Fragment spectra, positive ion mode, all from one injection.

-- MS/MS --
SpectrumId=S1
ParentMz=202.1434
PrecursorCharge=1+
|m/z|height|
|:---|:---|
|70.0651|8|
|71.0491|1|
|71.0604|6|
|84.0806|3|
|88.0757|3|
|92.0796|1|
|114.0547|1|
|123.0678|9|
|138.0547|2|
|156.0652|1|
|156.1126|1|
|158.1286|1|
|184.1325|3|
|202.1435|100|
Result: Fragment formulas: 184.1325 C10H18NO2+, 114.0547 C5H8NO2+, 88.0757 C4H10NO+, 84.0806 C5H10N+, 71.0491 C4H7O+, 70.0651 C4H8N+. Composition C10H20NO3+; not identified further. Estimated probability 0.99. Elutes at 282 s.

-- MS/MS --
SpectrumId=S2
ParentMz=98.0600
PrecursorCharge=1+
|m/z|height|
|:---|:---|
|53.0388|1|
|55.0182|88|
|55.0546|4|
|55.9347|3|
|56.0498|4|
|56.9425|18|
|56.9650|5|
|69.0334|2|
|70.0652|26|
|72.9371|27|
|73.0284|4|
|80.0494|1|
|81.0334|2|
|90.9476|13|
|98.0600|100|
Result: Fragments: 70.0652 C4H8N+, 56.0498 C3H6N+, 55.0182 C3H3O+. Composition C5H8NO+; not identified further. Estimated probability 1.00. Elutes at 286 s.
Ranked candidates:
- 2-azabicyclo[2.1.1]hexan-3-one, O=C1NC2CC1C2 as [M+H]+ 4%
- 5-(hydroxymethyl)pyrrolidin-2-one, O=C1CCC(CO)N1 as [M+H-H2O]+ 3%
- 3,4-dihydro-1H-pyridin-2-one, O=C1CCC=CN1 as [M+H]+ 3%
- other 90%

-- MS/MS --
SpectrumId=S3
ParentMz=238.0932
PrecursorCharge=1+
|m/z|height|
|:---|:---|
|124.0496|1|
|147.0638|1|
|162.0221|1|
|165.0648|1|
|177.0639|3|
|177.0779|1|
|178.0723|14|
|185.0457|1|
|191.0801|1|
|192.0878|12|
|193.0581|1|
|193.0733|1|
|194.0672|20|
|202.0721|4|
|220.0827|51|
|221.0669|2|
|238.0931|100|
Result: Fragment formulas: 220.0827 C9H10N5O2+, 194.0672 C7H8N5O2+, 192.0878 C8H10N5O+, 178.0723 C7H8N5O+. [M+H]+, C9H11N5O3, CC(O)C(O)c1cnc2[nH]c(N)nc(=O)c2n1, Biopterin [level 2]. (Pteridines and derivatives). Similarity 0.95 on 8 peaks. Elutes at 286 s.

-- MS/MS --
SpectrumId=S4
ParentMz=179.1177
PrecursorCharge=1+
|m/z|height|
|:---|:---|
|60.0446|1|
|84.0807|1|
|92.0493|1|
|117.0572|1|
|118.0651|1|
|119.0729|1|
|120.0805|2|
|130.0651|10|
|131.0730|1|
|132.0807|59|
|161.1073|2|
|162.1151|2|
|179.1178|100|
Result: Fragment formulas: 132.0807 C9H10N+, 130.0651 C9H8N+. Composition C10H15N2O+; not identified further. Class: Pyridines and derivatives. Estimated probability 1.00. Elutes at 286 s.

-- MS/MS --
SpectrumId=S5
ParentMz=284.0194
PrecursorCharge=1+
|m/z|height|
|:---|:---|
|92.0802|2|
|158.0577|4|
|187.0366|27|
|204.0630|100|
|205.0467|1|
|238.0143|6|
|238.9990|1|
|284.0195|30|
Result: Fragments: 238.0143 C8H9NNaO4S+, 204.0630 C9H11NNaO3+, 187.0366 C9H8NaO3+, 158.0577 C8H9NNaO+. Likely formula C9H11NO6S ([M+Na]+, ion C9H11NNaO6S+). Estimated probability 0.97. Elutes at 288 s.
Ranked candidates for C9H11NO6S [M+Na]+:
- tyrosine O-sulfate, NC(Cc1ccc(OS(=O)(=O)O)cc1)C(=O)O 21%
- N-sulfotyrosine, O=C(O)C(Cc1ccc(O)cc1)NS(=O)(=O)O 5%
- other 74%

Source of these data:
Organism: Homo sapiens
Material: urine
Method: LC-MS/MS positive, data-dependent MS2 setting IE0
Treatment: smokers
Title: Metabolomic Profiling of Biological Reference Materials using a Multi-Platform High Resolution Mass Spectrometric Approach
Keywords: Metabolomics, Biofluid
